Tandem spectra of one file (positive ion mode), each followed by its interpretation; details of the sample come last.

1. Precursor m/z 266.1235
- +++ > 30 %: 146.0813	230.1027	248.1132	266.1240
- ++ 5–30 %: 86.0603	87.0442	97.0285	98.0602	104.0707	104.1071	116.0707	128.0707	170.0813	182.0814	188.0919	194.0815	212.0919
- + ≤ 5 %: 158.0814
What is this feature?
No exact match. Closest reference: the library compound, O=CC(NCC(O)C(O)CO)C(O)C(O)C(O)CO ([M+H]+ 284.1340), shifted by -18.0106 (-H2O). Ion formula C10H20NO7+. Probably water lost: an anhydro form, or an in-source dehydration ion of the same compound; the site is not known. The formula is firmer than the structure. tR 21 s.
Peaks: 266.1240 C10H20NO7+ precursor; 248.1132 C10H18NO6+ loss of H2O; 230.1027 C10H16NO5+ loss of 2 H2O; 212.0919 C10H14NO4+ loss of 3 H2O; 194.0815 C10H12NO3+ loss of H8O4; 188.0919 C8H14NO4+ loss of C2H6O3; 182.0814 C9H12NO3+ loss of CH8O4; 170.0813 C8H12NO3+ loss of C2H8O4; 158.0814 C7H12NO3+; 146.0813 C6H12NO3+; 128.0707 C6H10NO2+; 116.0707 C5H10NO2+; 104.0707 C4H10NO2+; 98.0602 C5H8NO+; 97.0285 C5H5O2+; 87.0442 C4H7O2+; 86.0603 C4H8NO+

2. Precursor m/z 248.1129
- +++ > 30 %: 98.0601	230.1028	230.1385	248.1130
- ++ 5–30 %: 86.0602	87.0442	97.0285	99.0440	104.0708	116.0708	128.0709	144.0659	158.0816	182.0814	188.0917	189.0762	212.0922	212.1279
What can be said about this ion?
The ion is C10H18NO6+. Estimated probability 1.00. tR 23 s.
Peaks: 248.1130 C10H18NO6+ precursor; 230.1028 C10H16NO5+ loss of H2O; 212.0922 C10H14NO4+ loss of 2 H2O; 189.0762 C8H13O5+ loss of C2H5NO; 188.0917 C8H14NO4+ loss of C2H4O2; 182.0814 C9H12NO3+ loss of CH6O3; 158.0816 C7H12NO3+ loss of C3H6O3; 144.0659 C6H10NO3+; 128.0709 C6H10NO2+; 116.0708 C5H10NO2+; 104.0708 C4H10NO2+; 99.0440 C5H7O2+; 98.0601 C5H8NO+; 97.0285 C5H5O2+; 87.0442 C4H7O2+; 86.0602 C4H8NO+

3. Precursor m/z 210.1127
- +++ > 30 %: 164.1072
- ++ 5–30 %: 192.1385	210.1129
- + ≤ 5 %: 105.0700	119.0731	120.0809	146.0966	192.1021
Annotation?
The ion is C11H16NO3+. Estimated probability 1.00. tR 31 s.
Peaks: 210.1129 C11H16NO3+ precursor; 164.1072 C10H14NO+ loss of CH2O2; 146.0966 C10H12N+ loss of CH2O2 + H2O

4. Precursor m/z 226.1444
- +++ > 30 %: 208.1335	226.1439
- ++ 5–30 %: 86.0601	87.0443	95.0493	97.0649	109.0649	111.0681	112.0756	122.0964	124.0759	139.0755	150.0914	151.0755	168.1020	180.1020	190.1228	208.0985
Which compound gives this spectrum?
C12H20NO3+; most likely C12H19NO3 as [M+H]+. No structure assigned. Estimated probability 0.82. tR 33 s.
Peaks: 226.1439 C12H20NO3+ precursor; 208.1335 C12H18NO2+ loss of H2O; 190.1228 C12H16NO+ loss of 2 H2O; 180.1020 C10H14NO2+ loss of C2H6O; 168.1020 C9H14NO2+ loss of C3H6O; 151.0755 C9H11O2+ loss of C3H9NO; 150.0914 C9H12NO+ loss of C3H8O2; 139.0755 C8H11O2+ loss of C4H9NO; 124.0759 C7H10NO+; 122.0964 C8H12N+; 112.0756 C6H10NO+; 109.0649 C7H9O+; 97.0649 C6H9O+; 95.0493 C6H7O+; 87.0443 C4H7O2+; 86.0601 C4H8NO+

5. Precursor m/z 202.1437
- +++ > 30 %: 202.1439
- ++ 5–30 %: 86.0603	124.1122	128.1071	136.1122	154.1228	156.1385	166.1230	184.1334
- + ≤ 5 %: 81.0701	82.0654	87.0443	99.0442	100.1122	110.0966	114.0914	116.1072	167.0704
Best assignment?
The ion is C10H20NO3+. Estimated probability 0.98. tR 37 s.
Peaks: 202.1439 C10H20NO3+ precursor; 184.1334 C10H18NO2+ loss of H2O; 166.1230 C10H16NO+ loss of 2 H2O; 156.1385 C9H18NO+ loss of CH2O2; 154.1228 C9H16NO+ loss of CH4O2; 136.1122 C9H14N+ loss of CH6O3; 128.1071 C7H14NO+ loss of C3H6O2; 124.1122 C8H14N+ loss of C2H6O3; 116.1072 C6H14NO+ loss of C4H6O2; 114.0914 C6H12NO+ loss of C4H8O2; 110.0966 C7H12N+ loss of C3H8O3; 100.1122 C6H14N+; 99.0442 C5H7O2+; 87.0443 C4H7O2+; 86.0603 C4H8NO+; 82.0654 C5H8N+; 81.0701 C6H9+

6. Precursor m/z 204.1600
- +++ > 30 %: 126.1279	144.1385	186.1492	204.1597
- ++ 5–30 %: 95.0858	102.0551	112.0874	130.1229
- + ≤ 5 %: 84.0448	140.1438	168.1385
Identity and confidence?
C10H22NO3+; most likely C10H21NO3 as [M+H]+. No structure assigned. Estimated probability 0.98. tR 113 s.
Peaks: 204.1597 C10H22NO3+ precursor; 186.1492 C10H20NO2+ loss of H2O; 144.1385 C8H18NO+ loss of C2H4O2; 130.1229 C7H16NO+ loss of C3H6O2; 126.1279 C8H16N+ loss of C2H6O3; 102.0551 C4H8NO2+; 95.0858 C7H11+

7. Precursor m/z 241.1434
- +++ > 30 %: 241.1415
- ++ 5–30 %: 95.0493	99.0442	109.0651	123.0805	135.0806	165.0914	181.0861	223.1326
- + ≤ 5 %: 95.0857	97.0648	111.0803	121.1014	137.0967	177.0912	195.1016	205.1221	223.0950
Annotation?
No annotation. tR 130 s.

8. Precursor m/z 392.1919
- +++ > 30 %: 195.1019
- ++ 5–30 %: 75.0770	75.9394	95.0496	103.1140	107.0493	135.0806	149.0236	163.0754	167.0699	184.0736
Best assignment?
C17H30NO9+; most likely C17H26O9 as [M+NH4]+. No structure assigned. Estimated probability 0.98. tR 138 s.
Peaks: 195.1019 C11H15O3+; 184.0736 C9H12O4+•; 167.0699 C9H11O3+; 163.0754 C10H11O2+; 149.0236 C8H5O3+; 107.0493 C7H7O+; 95.0496 C6H7O+

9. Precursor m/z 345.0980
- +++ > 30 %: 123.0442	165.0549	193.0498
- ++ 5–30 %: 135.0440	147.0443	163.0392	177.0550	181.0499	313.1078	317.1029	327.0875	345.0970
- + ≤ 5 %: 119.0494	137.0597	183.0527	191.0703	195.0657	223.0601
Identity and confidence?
The ion is C18H17O7+. Estimated probability 1.00. tR 172 s.
Peaks: 345.0970 C18H17O7+ precursor; 327.0875 C18H15O6+ loss of H2O; 317.1029 C17H17O6+ loss of CO; 223.0601 C11H11O5+; 195.0657 C10H11O4+; 193.0498 C10H9O4+; 191.0703 C11H11O3+; 181.0499 C9H9O4+; 177.0550 C10H9O3+; 165.0549 C9H9O3+; 163.0392 C9H7O3+; 147.0443 C9H7O2+; 137.0597 C8H9O2+; 135.0440 C8H7O2+; 123.0442 C7H7O2+; 119.0494 C8H7O+

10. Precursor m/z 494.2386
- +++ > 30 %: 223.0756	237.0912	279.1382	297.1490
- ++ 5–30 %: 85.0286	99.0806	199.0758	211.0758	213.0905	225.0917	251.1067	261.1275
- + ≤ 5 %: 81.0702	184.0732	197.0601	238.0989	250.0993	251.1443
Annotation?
C25H36NO9+; most likely C25H32O9 as [M+NH4]+. No structure assigned. Estimated probability 0.97. tR 200 s.
Peaks: 297.1490 C19H21O3+; 261.1275 C19H17O+; 251.1067 C17H15O2+; 237.0912 C16H13O2+; 225.0917 C15H13O2+; 223.0756 C15H11O2+; 213.0905 C14H13O2+; 211.0758 C14H11O2+; 199.0758 C13H11O2+; 197.0601 C13H9O2+; 99.0806 C6H11O+; 85.0286 C4H5O2+; 81.0702 C6H9+

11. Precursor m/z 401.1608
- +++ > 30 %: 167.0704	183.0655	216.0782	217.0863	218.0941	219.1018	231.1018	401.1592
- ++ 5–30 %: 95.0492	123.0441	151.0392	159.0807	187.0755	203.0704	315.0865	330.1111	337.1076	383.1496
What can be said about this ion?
The ion is C22H25O7+. Estimated probability 1.00. tR 204 s.
Structure candidates for C22H26O8 [M+H-H2O]+, most likely first: COc1cc2c(c(OC)c1O)C1c3c(cc(OC)c(O)c3OC)OCC(C2)C1CO: 0.07; syringaresinol, COc1cc(C2OCC3C(c4cc(OC)c(O)c(OC)c4)OCC23)cc(OC)c1O: 0.05; none of these: 0.88
Peaks: 401.1592 C22H25O7+ precursor; 383.1496 C22H23O6+ loss of H2O; 337.1076 C20H17O5+ loss of C2H8O2; 330.1111 C18H18O6+•; 315.0865 C17H15O6+ loss of C5H10O; 231.1018 C14H15O3+; 219.1018 C13H15O3+; 218.0941 C13H14O3+•; 217.0863 C13H13O3+; 216.0782 C13H12O3+•; 203.0704 C12H11O3+; 187.0755 C12H11O2+; 183.0655 C9H11O4+; 167.0704 C9H11O3+; 159.0807 C11H11O+; 151.0392 C8H7O3+; 123.0441 C7H7O2+; 95.0492 C6H7O+

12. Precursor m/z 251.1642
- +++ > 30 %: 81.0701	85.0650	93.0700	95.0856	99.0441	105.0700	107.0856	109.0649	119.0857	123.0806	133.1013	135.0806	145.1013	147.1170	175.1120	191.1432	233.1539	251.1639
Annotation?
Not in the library, but it fragments like 8-[3-oxo-2-[(E)-pent-2-enyl]cyclopenten-1-yl]octanoic acid (CCC=CCC1=C(CCCCCCCC(=O)O)CCC1=O) offset by -42.0470 = -C3H6. Ion C15H23O3+, neutral C15H22O3. Treat the relationship as a lead only. tR 211 s.
Peaks: 251.1639 C15H23O3+ precursor; 233.1539 C15H21O2+ loss of H2O; 191.1432 C13H19O+ loss of C2H4O2; 175.1120 C12H15O+ loss of C3H8O2; 147.1170 C11H15+; 145.1013 C11H13+; 119.0857 C9H11+; 109.0649 C7H9O+; 107.0856 C8H11+; 105.0700 C8H9+; 95.0856 C7H11+; 93.0700 C7H9+; 81.0701 C6H9+

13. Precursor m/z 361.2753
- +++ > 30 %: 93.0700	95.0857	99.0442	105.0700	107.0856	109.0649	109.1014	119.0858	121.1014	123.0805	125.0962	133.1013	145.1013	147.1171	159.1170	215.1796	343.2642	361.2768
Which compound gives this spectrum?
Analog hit: Dihydrotestosterone | CC12CCC3C(CCC4CC(=O)CCC43C)C1CCC2O | [M+H]+ | delta +70.0419 | +C4H6O. Formula C23H36O3, [M+H]+. Treat the relationship as a lead only. tR 231 s.
Peaks: 361.2768 C23H37O3+ precursor; 343.2642 C23H35O2+ loss of H2O; 215.1796 C16H23+; 159.1170 C12H15+; 147.1171 C11H15+; 145.1013 C11H13+; 119.0858 C9H11+; 109.1014 C8H13+; 107.0856 C8H11+; 105.0700 C8H9+; 95.0857 C7H11+; 93.0700 C7H9+

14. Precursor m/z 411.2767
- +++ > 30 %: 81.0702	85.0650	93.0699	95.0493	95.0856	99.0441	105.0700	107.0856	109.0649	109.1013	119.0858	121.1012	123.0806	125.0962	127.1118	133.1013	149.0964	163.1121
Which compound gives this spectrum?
Tentative composition C23H39O6+. Another ion of the same compound would help confirm this. Estimated probability 0.76. tR 246 s.
Peaks: 163.1121 C11H15O+; 149.0964 C10H13O+; 127.1118 C8H15O+; 119.0858 C9H11+; 109.1013 C8H13+; 109.0649 C7H9O+; 107.0856 C8H11+; 105.0700 C8H9+; 99.0441 C5H7O2+; 95.0856 C7H11+; 95.0493 C6H7O+; 93.0699 C7H9+; 85.0650 C5H9O+; 81.0702 C6H9+

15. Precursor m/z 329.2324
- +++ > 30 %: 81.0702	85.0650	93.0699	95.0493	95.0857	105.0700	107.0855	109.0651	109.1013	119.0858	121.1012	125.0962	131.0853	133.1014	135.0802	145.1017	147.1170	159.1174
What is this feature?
Tentative composition C18H33O5+. Estimated probability 0.88. tR 265 s.
Peaks: 159.1174 C12H15+; 147.1170 C11H15+; 145.1017 C11H13+; 131.0853 C10H11+; 119.0858 C9H11+; 109.1013 C8H13+; 109.0651 C7H9O+; 107.0855 C8H11+; 105.0700 C8H9+; 95.0857 C7H11+; 95.0493 C6H7O+; 93.0699 C7H9+; 85.0650 C5H9O+; 81.0702 C6H9+

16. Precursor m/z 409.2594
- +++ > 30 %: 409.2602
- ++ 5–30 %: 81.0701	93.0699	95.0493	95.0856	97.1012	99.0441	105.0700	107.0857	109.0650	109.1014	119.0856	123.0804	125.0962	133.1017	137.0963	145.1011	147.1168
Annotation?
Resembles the [M+H]+ spectrum of 5-(4-acetyloxy-3-hydroxy-2,5,5,8a-tetramethyl-3,4,4a,6,7,8-hexahydronaphthalen-1-yl)-3-methylpentanoic acid (CC(=O)OC1C(O)C(C)=C(CCC(C)CC(=O)O)C2(C)CCCC(C)(C)C12, m/z 381.2636); the precursor differs by +CO. Ion C23H37O6+, neutral C23H36O6. The link is tentative. tR 289 s.
Peaks: 409.2602 C23H37O6+ precursor; 147.1168 C11H15+; 145.1011 C11H13+; 137.0963 C9H13O+; 119.0856 C9H11+; 109.1014 C8H13+; 109.0650 C7H9O+; 107.0857 C8H11+; 105.0700 C8H9+; 99.0441 C5H7O2+; 95.0856 C7H11+; 95.0493 C6H7O+; 93.0699 C7H9+; 81.0701 C6H9+

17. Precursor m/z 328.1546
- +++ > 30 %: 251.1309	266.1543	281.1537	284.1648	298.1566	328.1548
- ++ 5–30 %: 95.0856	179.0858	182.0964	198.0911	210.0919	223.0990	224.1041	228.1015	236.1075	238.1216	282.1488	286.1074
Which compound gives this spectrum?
C19H22NO4+; most likely C19H21NO4 as [M+H]+. No structure assigned. Estimated probability 0.84. tR 304 s.
Peaks: 328.1548 C19H22NO4+ precursor; 286.1074 C16H16NO4+ loss of C3H6; 284.1648 C18H22NO2+ loss of CO2; 282.1488 C18H20NO2+ loss of CH2O2; 266.1543 C18H20NO+ loss of CH2O3; 251.1309 C17H17NO+•; 236.1075 C16H14NO+ loss of C3H8O3; 228.1015 C14H14NO2+; 224.1041 C12H16O4+•; 223.0990 C15H13NO+•; 210.0919 C14H12NO+; 198.0911 C13H12NO+; 182.0964 C13H12N+; 179.0858 C14H11+; 95.0856 C7H11+

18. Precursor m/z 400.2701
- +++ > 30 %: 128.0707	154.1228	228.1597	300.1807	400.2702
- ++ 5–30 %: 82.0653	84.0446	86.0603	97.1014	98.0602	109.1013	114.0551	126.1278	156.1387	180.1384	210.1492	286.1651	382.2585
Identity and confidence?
Tentative composition C21H38NO6+. Another ion of the same compound would help confirm this. Estimated probability 0.55. tR 306 s.
Peaks: 400.2702 C21H38NO6+ precursor; 382.2585 C21H36NO5+ loss of H2O; 300.1807 C15H26NO5+; 286.1651 C14H24NO5+; 228.1597 C12H22NO3+; 210.1492 C12H20NO2+; 180.1384 C11H18NO+; 156.1387 C9H18NO+; 154.1228 C9H16NO+; 128.0707 C6H10NO2+; 126.1278 C8H16N+; 114.0551 C5H8NO2+; 109.1013 C8H13+; 98.0602 C5H8NO+; 97.1014 C7H13+; 86.0603 C4H8NO+; 84.0446 C4H6NO+; 82.0653 C5H8N+

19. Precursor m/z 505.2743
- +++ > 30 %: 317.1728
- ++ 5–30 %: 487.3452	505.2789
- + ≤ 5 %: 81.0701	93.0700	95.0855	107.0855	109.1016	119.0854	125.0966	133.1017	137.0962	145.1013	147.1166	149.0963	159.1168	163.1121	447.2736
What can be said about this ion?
C26H42NaO8+; most likely C26H42O8 as [M+Na]+. No structure assigned. Estimated probability 0.94. tR 309 s.
Peaks: 505.2789 C26H42NaO8+ precursor; 317.1728 C17H26NaO4+; 107.0855 C8H11+

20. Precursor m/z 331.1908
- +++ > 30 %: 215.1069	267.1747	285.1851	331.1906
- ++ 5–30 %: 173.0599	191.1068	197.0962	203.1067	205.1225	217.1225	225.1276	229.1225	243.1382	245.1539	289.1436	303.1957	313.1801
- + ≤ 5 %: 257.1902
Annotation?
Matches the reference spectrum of carnosol. Formula C20H26O4, ion [M+H]+, structure CC(C)c1cc2c(c(O)c1O)C13CCCC(C)(C)C1CC2OC3=O. tR 331 s.
Peaks: 331.1906 C20H27O4+ precursor; 313.1801 C20H25O3+ loss of H2O; 303.1957 C19H27O3+ loss of CO; 289.1436 C17H21O4+ loss of C3H6; 285.1851 C19H25O2+ loss of CH2O2; 267.1747 C19H23O+ loss of CH2O2 + H2O; 257.1902 C18H25O+ loss of C2H2O3; 245.1539 C16H21O2+ loss of C4H6O2; 243.1382 C16H19O2+ loss of C4H8O2; 229.1225 C15H17O2+; 225.1276 C16H17O+; 217.1225 C14H17O2+; 215.1069 C14H15O2+; 205.1225 C13H17O2+; 203.1067 C13H15O2+; 197.0962 C14H13O+; 191.1068 C12H15O2+; 173.0599 C11H9O2+

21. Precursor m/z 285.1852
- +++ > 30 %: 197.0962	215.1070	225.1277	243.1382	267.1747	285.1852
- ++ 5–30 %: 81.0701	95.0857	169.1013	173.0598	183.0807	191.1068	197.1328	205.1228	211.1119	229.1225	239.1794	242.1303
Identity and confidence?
The ion is C19H25O2+. Possibly formed in the source. Estimated probability 0.99. Co-elutes with scan 20, which gives this ion as a fragment: possibly formed in the source. tR 333 s.
Peaks: 285.1852 C19H25O2+ precursor; 267.1747 C19H23O+ loss of H2O; 243.1382 C16H19O2+ loss of C3H6; 239.1794 C18H23+ loss of CH2O2; 229.1225 C15H17O2+ loss of C4H8; 225.1277 C16H17O+ loss of C3H8O; 215.1070 C14H15O2+ loss of C5H10; 211.1119 C15H15O+ loss of C4H10O; 205.1228 C13H17O2+ loss of C6H8; 197.1328 C15H17+ loss of C4H8O2; 197.0962 C14H13O+ loss of C5H12O; 191.1068 C12H15O2+ loss of C7H10; 183.0807 C13H11O+; 173.0598 C11H9O2+; 169.1013 C13H13+; 95.0857 C7H11+; 81.0701 C6H9+

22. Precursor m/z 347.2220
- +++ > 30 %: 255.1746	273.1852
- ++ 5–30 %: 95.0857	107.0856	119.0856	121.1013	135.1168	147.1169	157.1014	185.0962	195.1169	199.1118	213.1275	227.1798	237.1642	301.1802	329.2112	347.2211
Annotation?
The ion is C21H31O4+. Estimated probability 0.99. tR 340 s.
Peaks: 347.2211 C21H31O4+ precursor; 329.2112 C21H29O3+ loss of H2O; 301.1802 C19H25O3+ loss of C2H6O; 273.1852 C18H25O2+ loss of C3H6O2; 255.1746 C18H23O+ loss of C3H8O3; 237.1642 C18H21+; 227.1798 C17H23+; 213.1275 C15H17O+; 199.1118 C14H15O+; 185.0962 C13H13O+; 157.1014 C12H13+; 147.1169 C11H15+; 135.1168 C10H15+; 119.0856 C9H11+; 107.0856 C8H11+; 95.0857 C7H11+

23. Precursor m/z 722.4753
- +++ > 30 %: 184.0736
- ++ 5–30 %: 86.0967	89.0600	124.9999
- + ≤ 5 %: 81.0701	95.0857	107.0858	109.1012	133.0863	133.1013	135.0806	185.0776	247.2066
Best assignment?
Level 3: PC 32:6 | C40H68NO8P | [M+H]+. tR 382 s.
Peaks: 184.0736 C5H15NO4P+; 124.9999 C2H6O4P+; 86.0967 C5H12N+

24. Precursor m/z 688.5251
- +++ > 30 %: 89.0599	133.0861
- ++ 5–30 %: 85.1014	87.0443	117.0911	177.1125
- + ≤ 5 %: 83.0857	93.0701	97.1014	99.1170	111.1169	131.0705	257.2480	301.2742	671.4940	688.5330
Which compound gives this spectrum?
C34H74NO12+; most likely C34H70O12 as [M+NH4]+. No structure assigned. Estimated probability 0.99. tR 390 s.
Structure candidates for C34H70O12 [M+NH4]+, most likely first: CCCCCCCCCCCCOCCOCCOCCOCCOCCOCCOCCOCCOCCOCCOCCO: 0.46; CCCCCCCCCCOCC(C)OCC(C)OCCOCCOCCOCCOCCOCCOCCOCCOCCO (in silico): 0.06; none of these: 0.48
Peaks: 257.2480 C16H33O2+; 177.1125 C8H17O4+; 117.0911 C6H13O2+; 97.1014 C7H13+; 89.0599 C4H9O2+; 87.0443 C4H7O2+; 85.1014 C6H13+

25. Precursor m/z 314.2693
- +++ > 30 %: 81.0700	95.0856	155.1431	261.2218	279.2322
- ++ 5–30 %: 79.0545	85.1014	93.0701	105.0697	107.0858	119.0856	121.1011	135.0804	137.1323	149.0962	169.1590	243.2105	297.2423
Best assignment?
The ion is C18H36NO3+. Estimated probability 1.00. tR 392 s.
Peaks: 297.2423 C18H33O3+ loss of NH3; 279.2322 C18H31O2+ loss of H2O + NH3; 261.2218 C18H29O+ loss of 2 H2O + NH3; 243.2105 C18H27+ loss of H9NO3; 169.1590 C11H21O+; 155.1431 C10H19O+; 149.0962 C10H13O+; 137.1323 C10H17+; 119.0856 C9H11+; 107.0858 C8H11+; 105.0697 C8H9+; 95.0856 C7H11+; 93.0701 C7H9+; 85.1014 C6H13+; 81.0700 C6H9+; 79.0545 C6H7+

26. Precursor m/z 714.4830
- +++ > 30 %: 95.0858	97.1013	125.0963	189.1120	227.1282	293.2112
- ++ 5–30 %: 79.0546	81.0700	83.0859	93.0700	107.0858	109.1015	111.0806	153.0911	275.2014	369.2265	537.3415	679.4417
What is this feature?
C38H68NO11+; most likely C38H64O11 as [M+NH4]+. No structure assigned. Estimated probability 0.91. tR 401 s.
Peaks: 679.4417 C38H63O10+ loss of H2O + NH3; 537.3415 C30H49O8+; 369.2265 C20H33O6+; 293.2112 C18H29O3+; 275.2014 C18H27O2+; 227.1282 C12H19O4+; 189.1120 C9H17O4+; 153.0911 C9H13O2+; 111.0806 C7H11O+; 109.1015 C8H13+; 107.0858 C8H11+; 97.1013 C7H13+; 95.0858 C7H11+; 93.0700 C7H9+; 83.0859 C6H11+; 81.0700 C6H9+; 79.0546 C6H7+

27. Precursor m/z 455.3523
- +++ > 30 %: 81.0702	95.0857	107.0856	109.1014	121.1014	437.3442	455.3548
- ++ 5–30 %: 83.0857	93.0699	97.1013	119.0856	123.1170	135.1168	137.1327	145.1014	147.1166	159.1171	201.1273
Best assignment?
The ion is C30H47O3+. Estimated probability 1.00. tR 405 s.
Peaks: 455.3548 C30H47O3+ precursor; 201.1273 C14H17O+; 159.1171 C12H15+; 147.1166 C11H15+; 145.1014 C11H13+; 137.1327 C10H17+; 135.1168 C10H15+; 123.1170 C9H15+; 119.0856 C9H11+; 109.1014 C8H13+; 107.0856 C8H11+; 97.1013 C7H13+; 95.0857 C7H11+; 93.0699 C7H9+; 83.0857 C6H11+; 81.0702 C6H9+

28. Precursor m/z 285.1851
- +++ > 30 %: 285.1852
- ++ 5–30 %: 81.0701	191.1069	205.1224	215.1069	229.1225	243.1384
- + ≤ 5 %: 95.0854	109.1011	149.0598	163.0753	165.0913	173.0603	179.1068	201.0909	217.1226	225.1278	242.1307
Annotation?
The ion is C19H25O2+. Estimated probability 0.99. tR 410 s.
Peaks: 285.1852 C19H25O2+ precursor; 243.1384 C16H19O2+ loss of C3H6; 242.1307 C16H18O2+•; 229.1225 C15H17O2+ loss of C4H8; 225.1278 C16H17O+ loss of C3H8O; 217.1226 C14H17O2+ loss of C5H8; 215.1069 C14H15O2+ loss of C5H10; 205.1224 C13H17O2+ loss of C6H8; 201.0909 C13H13O2+ loss of C6H12; 191.1069 C12H15O2+ loss of C7H10; 179.1068 C11H15O2+; 173.0603 C11H9O2+; 165.0913 C10H13O2+; 163.0753 C10H11O2+; 149.0598 C9H9O2+; 109.1011 C8H13+; 95.0854 C7H11+; 81.0701 C6H9+

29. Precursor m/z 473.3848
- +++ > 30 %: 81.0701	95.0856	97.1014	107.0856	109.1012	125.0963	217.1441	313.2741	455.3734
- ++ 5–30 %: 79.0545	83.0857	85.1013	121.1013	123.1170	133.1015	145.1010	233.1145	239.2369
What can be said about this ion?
C27H53O6+; most likely C27H52O6 as [M+H]+. No structure assigned. Estimated probability 0.99. tR 469 s.
Peaks: 455.3734 C27H51O5+ loss of H2O; 313.2741 C19H37O3+; 239.2369 C16H31O+; 217.1441 C11H21O4+; 145.1010 C11H13+; 123.1170 C9H15+; 109.1012 C8H13+; 107.0856 C8H11+; 97.1014 C7H13+; 95.0856 C7H11+; 85.1013 C6H13+; 83.0857 C6H11+; 81.0701 C6H9+; 79.0545 C6H7+

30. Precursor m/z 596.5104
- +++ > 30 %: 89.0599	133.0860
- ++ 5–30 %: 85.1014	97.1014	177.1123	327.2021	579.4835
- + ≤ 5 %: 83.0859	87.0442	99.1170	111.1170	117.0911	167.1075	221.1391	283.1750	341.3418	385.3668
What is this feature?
C32H70NO8+; most likely C32H66O8 as [M+NH4]+. No structure assigned. Estimated probability 0.97. tR 505 s.
Structure candidates for C32H66O8 [M+NH4]+, most likely first: CCCCCCCCCCCCCCCCCCOCCOCCOCCOCCOCCOCCOCCO: 0.51; none of these: 0.49
Peaks: 579.4835 C32H67O8+ loss of NH3; 327.2021 C14H31O8+; 117.0911 C6H13O2+; 111.1170 C8H15+; 97.1014 C7H13+; 85.1014 C6H13+; 83.0859 C6H11+

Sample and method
Organism listed for the study: Homo sapiens
Instrument: Q Exactive
Study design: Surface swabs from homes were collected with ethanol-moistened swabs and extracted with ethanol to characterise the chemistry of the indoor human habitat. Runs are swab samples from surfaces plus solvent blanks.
Setting: house
Material: surface swab
Extract: ethanol
Study: Homechem LCMS data
Repository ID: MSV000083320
